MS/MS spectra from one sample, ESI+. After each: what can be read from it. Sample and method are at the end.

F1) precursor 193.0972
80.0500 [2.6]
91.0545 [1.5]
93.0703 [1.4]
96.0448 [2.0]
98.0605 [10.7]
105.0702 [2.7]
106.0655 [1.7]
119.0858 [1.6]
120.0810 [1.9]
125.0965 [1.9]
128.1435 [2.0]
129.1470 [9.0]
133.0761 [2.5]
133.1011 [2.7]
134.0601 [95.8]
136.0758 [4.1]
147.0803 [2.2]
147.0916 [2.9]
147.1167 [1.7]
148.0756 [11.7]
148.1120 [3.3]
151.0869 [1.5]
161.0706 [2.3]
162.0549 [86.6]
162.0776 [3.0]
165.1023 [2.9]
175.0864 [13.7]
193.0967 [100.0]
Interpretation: C10H13N2O2+; most likely C10H12N2O2 as [M+H]+. No structure assigned. Retention time: 125 s.
Peak formulas, by exact mass: 98.0605: C5H8NO+; 134.0601: C8H8NO+; 136.0758: C8H10NO+; 148.0756: C9H10NO+; 162.0549: C9H8NO2+; 175.0864: C10H11N2O+; 193.0967: C10H13N2O2+ precursor

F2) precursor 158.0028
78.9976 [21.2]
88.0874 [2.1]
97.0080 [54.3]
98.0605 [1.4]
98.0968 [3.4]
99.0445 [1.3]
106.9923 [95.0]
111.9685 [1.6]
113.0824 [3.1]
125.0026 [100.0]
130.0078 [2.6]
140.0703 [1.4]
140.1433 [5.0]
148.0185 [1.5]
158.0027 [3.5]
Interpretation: No annotation. Retention time: 82 s.

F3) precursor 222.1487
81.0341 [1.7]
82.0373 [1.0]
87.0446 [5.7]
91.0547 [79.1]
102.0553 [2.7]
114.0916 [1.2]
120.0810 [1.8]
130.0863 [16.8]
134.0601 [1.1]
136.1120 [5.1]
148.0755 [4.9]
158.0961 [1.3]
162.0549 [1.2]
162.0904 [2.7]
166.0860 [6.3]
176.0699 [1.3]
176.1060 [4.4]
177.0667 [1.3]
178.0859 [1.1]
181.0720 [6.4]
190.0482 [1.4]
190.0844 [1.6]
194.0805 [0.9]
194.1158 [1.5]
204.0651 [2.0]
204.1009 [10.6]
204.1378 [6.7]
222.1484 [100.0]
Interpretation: Ion formula C13H20NO2+; adduct and structure open. Retention time: 155 s.
Peak formulas, by exact mass: 87.0446: C4H7O2+; 91.0547: C7H7+; 130.0863: C6H12NO2+; 136.1120: C9H14N+; 148.0755: C9H10NO+; 166.0860: C9H12NO2+; 204.1378: C13H18NO+; 222.1484: C13H20NO2+ precursor

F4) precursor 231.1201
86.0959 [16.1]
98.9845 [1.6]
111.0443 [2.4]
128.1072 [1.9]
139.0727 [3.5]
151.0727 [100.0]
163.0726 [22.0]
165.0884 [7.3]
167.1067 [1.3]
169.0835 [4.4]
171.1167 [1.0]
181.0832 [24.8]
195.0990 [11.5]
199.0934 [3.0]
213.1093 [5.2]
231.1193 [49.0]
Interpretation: No annotation. Retention time: 128 s.

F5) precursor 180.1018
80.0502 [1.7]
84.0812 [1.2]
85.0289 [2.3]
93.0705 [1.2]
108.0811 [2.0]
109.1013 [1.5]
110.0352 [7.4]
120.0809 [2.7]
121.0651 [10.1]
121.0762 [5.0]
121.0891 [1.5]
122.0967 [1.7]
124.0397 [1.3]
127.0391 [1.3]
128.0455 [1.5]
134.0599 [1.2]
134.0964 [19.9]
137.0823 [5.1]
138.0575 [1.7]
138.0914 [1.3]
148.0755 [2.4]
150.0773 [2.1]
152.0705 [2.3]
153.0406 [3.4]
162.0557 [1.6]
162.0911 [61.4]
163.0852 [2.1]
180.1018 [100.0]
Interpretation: C10H14NO2+; most likely C10H13NO2 as [M+H]+. No structure assigned. Retention time: 62 s.
Peak formulas, by exact mass: 120.0809: C8H10N+; 121.0651: C8H9O+; 134.0964: C9H12N+; 162.0911: C10H12NO+; 180.1018: C10H14NO2+ precursor

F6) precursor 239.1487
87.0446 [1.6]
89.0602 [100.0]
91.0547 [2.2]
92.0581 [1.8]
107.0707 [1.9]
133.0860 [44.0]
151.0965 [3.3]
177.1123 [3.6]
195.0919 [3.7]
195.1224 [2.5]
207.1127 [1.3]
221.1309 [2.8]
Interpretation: Ion formula C10H23O6+; adduct and structure open. Possibly formed in the source. Retention time: 137 s.
Peak formulas, by exact mass: 89.0602: C4H9O2+; 133.0860: C6H13O3+

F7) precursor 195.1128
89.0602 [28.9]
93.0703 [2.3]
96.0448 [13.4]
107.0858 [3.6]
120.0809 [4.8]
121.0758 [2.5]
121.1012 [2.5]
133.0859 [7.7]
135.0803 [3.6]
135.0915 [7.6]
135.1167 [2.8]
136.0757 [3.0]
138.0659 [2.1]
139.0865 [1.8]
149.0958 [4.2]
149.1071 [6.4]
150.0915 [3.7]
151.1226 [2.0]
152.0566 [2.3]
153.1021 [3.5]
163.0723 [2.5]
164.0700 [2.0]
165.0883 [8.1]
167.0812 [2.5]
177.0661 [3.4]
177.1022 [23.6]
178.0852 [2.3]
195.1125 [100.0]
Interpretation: Ion formula C10H15N2O2+; adduct and structure open. Retention time: 85 s.
Peak formulas, by exact mass: 93.0703: C7H9+; 96.0448: C5H6NO+; 107.0858: C8H11+; 120.0809: C8H10N+; 121.0758: C7H9N2+; 121.1012: C9H13+; 135.0803: C9H11O+; 135.0915: C8H11N2+; 136.0757: C8H10NO+; 139.0865: C7H11N2O+; 149.1071: C9H13N2+; 150.0915: C9H12NO+; 151.1226: C9H15N2+; 153.1021: C8H13N2O+; 164.0700: C9H10NO2+; 167.0812: C8H11N2O2+; 177.1022: C10H13N2O+; 195.1125: C10H15N2O2+ precursor

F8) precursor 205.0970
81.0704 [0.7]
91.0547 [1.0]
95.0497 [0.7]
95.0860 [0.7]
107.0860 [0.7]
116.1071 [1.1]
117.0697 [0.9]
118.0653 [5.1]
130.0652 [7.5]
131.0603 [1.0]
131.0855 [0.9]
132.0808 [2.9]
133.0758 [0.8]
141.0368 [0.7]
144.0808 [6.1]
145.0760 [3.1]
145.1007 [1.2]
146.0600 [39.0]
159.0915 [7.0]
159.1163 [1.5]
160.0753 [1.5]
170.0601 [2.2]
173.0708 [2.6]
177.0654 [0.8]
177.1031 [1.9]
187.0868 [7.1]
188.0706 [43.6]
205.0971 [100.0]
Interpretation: [M+H]+ of C11H12N2O2. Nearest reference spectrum Tryptophan, NC(Cc1c[nH]c2ccccc12)C(=O)O; the fit is partial, so an isomer is as likely. Ambiguous: O=C(O)CNCc1c[nH]c2ccccc12 fits too. Class: Indoles and derivatives. Retention time: 151 s.
Peak formulas, by exact mass: 91.0547: C7H7+; 117.0697: C9H9+; 118.0653: C8H8N+; 130.0652: C9H8N+; 132.0808: C9H10N+; 144.0808: C10H10N+; 146.0600: C9H8NO+; 159.0915: C10H11N2+; 160.0753: C10H10NO+; 170.0601: C11H8NO+; 188.0706: C11H10NO2+; 205.0971: C11H13N2O2+ precursor

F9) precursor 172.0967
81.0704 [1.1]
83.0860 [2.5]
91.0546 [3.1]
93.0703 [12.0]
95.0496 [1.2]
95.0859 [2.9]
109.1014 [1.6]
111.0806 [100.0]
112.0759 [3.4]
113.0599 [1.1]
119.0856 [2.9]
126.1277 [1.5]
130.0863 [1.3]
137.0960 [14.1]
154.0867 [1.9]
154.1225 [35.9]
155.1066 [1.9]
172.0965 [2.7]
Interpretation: Ion formula C8H14NO3+; adduct and structure open. Retention time: 155 s.
Peak formulas, by exact mass: 93.0703: C7H9+; 111.0806: C7H11O+; 172.0965: C8H14NO3+ precursor

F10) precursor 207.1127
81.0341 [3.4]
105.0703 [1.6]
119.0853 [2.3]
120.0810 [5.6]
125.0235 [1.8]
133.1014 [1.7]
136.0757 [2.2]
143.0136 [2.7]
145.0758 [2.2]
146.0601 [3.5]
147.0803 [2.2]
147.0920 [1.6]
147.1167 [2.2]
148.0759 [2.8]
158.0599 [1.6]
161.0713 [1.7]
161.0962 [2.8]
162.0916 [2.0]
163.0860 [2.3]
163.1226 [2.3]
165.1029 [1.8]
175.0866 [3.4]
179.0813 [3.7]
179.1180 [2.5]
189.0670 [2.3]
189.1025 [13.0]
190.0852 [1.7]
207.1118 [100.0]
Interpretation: Ion formula C11H15N2O2+; adduct and structure open. Retention time: 61 s.
Peak formulas, by exact mass: 81.0341: C5H5O+; 105.0703: C8H9+; 119.0853: C9H11+; 120.0810: C8H10N+; 133.1014: C10H13+; 136.0757: C8H10NO+; 145.0758: C9H9N2+; 146.0601: C9H8NO+; 147.0803: C10H11O+; 147.0920: C9H11N2+; 148.0759: C9H10NO+; 158.0599: C10H8NO+; 161.0713: C9H9N2O+; 162.0916: C10H12NO+; 163.0860: C9H11N2O+; 163.1226: C10H15N2+; 165.1029: C9H13N2O+; 175.0866: C10H11N2O+; 179.0813: C9H11N2O2+; 179.1180: C10H15N2O+; 189.1025: C11H13N2O+; 207.1118: C11H15N2O2+ precursor

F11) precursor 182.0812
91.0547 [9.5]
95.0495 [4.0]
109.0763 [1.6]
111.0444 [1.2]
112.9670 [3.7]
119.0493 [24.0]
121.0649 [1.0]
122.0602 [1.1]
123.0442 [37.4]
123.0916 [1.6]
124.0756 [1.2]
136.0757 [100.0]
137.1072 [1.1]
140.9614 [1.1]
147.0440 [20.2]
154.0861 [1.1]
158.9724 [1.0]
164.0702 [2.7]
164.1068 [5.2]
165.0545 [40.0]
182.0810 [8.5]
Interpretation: [M+H]+, C9H11NO3, C(=O)(O)C(N)Cc1ccc(O)cc1, Tyrosine [level 2]. Compound class: Organic acids and derivatives / Carboxylic acids and derivatives. Retention time: 48 s.
Peak formulas, by exact mass: 91.0547: C7H7+; 95.0495: C6H7O+; 119.0493: C8H7O+; 121.0649: C8H9O+; 123.0442: C7H7O2+; 136.0757: C8H10NO+; 147.0440: C9H7O2+; 165.0545: C9H9O3+; 182.0810: C9H12NO3+ precursor

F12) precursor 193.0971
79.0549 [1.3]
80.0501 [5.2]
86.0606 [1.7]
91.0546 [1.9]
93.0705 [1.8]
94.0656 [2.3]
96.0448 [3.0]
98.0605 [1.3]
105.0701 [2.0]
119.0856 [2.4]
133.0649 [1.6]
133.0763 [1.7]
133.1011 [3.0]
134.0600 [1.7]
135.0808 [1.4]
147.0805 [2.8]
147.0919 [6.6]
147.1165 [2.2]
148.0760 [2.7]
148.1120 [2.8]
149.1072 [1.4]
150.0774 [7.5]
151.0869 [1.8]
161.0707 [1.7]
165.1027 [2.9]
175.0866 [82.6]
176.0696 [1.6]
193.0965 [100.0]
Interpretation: Ion formula C10H13N2O2+; adduct and structure open. Retention time: 96 s.
Peak formulas, by exact mass: 80.0501: C5H6N+; 147.0919: C9H11N2+; 175.0866: C10H11N2O+; 193.0965: C10H13N2O2+ precursor

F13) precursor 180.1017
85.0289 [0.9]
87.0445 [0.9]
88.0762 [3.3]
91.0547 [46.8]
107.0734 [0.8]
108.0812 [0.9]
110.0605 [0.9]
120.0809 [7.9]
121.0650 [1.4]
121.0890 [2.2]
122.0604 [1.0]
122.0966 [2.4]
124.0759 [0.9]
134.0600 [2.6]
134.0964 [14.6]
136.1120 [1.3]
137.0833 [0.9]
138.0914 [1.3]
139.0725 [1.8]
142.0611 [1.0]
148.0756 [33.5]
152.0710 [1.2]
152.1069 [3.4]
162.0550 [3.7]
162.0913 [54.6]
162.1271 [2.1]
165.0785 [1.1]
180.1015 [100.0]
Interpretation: C10H14NO2+; most likely C10H13NO2 as [M+H]+. No structure assigned. Retention time: 94 s.
Peak formulas, by exact mass: 88.0762: C4H10NO+; 91.0547: C7H7+; 120.0809: C8H10N+; 122.0966: C8H12N+; 134.0600: C8H8NO+; 134.0964: C9H12N+; 148.0756: C9H10NO+; 152.1069: C9H14NO+; 162.0913: C10H12NO+; 180.1015: C10H14NO2+ precursor

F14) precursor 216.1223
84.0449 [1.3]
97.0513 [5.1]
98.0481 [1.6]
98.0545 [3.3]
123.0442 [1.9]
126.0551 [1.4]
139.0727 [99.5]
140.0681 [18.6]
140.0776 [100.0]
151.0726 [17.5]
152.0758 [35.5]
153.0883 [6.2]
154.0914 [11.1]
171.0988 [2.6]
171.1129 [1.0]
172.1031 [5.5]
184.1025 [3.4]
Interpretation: No annotation. Retention time: 104 s.

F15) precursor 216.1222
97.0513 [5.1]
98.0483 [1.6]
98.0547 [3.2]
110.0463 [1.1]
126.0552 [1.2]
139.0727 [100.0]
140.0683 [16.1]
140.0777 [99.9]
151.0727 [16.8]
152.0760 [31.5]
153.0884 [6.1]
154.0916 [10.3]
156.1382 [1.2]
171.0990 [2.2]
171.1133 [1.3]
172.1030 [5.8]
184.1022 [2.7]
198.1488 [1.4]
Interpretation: Not annotated. Retention time: 110 s.

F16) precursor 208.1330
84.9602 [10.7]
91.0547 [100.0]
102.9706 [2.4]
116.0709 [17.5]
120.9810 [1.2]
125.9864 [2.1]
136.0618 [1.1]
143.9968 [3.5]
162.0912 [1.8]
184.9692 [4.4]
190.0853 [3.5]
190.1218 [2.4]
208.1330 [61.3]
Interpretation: Ion formula C12H18NO2+; adduct and structure open. Retention time: 106 s.
Peak formulas, by exact mass: 91.0547: C7H7+; 116.0709: C5H10NO2+; 208.1330: C12H18NO2+ precursor

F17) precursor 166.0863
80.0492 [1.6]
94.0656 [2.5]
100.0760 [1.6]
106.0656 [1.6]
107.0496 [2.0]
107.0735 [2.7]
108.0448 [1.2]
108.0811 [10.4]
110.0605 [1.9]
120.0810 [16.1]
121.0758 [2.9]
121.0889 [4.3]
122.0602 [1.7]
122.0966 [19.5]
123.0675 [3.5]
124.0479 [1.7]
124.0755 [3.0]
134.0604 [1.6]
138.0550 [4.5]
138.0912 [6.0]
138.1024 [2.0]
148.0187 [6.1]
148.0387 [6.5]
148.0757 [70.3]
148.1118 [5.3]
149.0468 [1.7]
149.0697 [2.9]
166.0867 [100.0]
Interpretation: C9H12NO2+; most likely C9H11NO2 as [M+H]+. No structure assigned. Retention time: 53 s.
Peak formulas, by exact mass: 108.0811: C7H10N+; 120.0810: C8H10N+; 122.0966: C8H12N+; 124.0755: C7H10NO+; 138.0550: C7H8NO2+; 138.0912: C8H12NO+; 148.0757: C9H10NO+; 166.0867: C9H12NO2+ precursor

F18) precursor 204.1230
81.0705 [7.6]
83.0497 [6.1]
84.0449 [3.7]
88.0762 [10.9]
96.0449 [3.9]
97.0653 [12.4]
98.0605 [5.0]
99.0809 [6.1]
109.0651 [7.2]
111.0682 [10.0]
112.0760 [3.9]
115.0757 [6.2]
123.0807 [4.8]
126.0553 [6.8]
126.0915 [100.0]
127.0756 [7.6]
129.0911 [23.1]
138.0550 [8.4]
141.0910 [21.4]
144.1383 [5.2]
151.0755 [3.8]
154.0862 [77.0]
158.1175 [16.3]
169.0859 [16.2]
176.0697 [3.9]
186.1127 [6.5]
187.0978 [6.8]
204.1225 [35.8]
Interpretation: Ion formula C9H18NO4+; adduct and structure open. Retention time: 131 s.
Peak formulas, by exact mass: 81.0705: C6H9+; 83.0497: C5H7O+; 97.0653: C6H9O+; 99.0809: C6H11O+; 109.0651: C7H9O+; 115.0757: C6H11O2+; 123.0807: C8H11O+; 127.0756: C7H11O2+; 129.0911: C7H13O2+; 141.0910: C8H13O2+; 154.0862: C8H12NO2+; 158.1175: C8H16NO2+; 169.0859: C9H13O3+; 186.1127: C9H16NO3+; 204.1225: C9H18NO4+ precursor

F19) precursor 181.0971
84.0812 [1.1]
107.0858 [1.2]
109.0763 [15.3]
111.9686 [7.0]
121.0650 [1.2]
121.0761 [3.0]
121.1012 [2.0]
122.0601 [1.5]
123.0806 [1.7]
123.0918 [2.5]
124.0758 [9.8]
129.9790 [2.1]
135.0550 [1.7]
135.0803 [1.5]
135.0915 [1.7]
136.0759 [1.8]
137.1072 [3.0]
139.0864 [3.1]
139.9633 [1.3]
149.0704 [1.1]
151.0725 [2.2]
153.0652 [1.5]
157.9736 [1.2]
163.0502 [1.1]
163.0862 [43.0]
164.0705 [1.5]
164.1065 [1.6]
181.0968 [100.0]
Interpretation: Ion formula C9H13N2O2+; adduct and structure open. Retention time: 60 s.
Peak formulas, by exact mass: 109.0763: C6H9N2+; 121.0761: C7H9N2+; 123.0806: C8H11O+; 123.0918: C7H11N2+; 124.0758: C7H10NO+; 136.0759: C8H10NO+; 137.1072: C8H13N2+; 139.0864: C7H11N2O+; 163.0862: C9H11N2O+; 181.0968: C9H13N2O2+ precursor

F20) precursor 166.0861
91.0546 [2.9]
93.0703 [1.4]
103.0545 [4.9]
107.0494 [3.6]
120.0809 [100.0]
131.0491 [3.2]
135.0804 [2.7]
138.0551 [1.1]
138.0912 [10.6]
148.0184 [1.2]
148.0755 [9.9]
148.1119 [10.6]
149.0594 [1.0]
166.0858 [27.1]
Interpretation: Ion formula C9H12NO2+; adduct and structure open. Likely class: Carboxylic acids and derivatives. Retention time: 92 s.
Peak formulas, by exact mass: 103.0545: C8H7+; 120.0809: C8H10N+; 138.0912: C8H12NO+; 148.0755: C9H10NO+; 166.0858: C9H12NO2+ precursor

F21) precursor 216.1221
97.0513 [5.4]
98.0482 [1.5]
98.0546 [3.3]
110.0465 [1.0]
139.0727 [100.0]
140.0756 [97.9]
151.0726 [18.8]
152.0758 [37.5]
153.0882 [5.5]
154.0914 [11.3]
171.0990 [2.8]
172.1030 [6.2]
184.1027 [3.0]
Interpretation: No annotation. Retention time: 97 s.

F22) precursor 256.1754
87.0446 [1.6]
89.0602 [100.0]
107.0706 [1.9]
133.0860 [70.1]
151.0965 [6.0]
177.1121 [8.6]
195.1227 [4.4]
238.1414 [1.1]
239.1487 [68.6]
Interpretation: [M+NH4]+ of C10H22O6: pentaethylene glycol, OCCOCCOCCOCCOCCO. Retention time: 138 s.
Candidates for C10H22O6 [M+NH4]+, with the chance of each: pentaethylene glycol, OCCOCCOCCOCCOCCO 0.91; something else 0.09
Peak formulas, by exact mass: 89.0602: C4H9O2+ (*CCOCCO); 133.0860: C6H13O3+ (*CCOCCOCCO); 151.0965: C6H15O4+ (*OCCOCCOCCO); 177.1121: C8H17O4+ (*CCOCCOCCOCCO); 195.1227: C8H19O5+ (*OCCOCCOCCOCCO); 239.1487: C10H23O6+

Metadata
Source given for the study: environmental samples
Instrument: Q Exactive
Study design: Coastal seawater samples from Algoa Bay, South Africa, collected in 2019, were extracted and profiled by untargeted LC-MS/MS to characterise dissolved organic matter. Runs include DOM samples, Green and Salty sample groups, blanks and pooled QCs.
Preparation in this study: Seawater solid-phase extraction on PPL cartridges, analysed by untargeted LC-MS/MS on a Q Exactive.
Extract: PPL solid-phase extraction
Material: coastal sea water DOM
Data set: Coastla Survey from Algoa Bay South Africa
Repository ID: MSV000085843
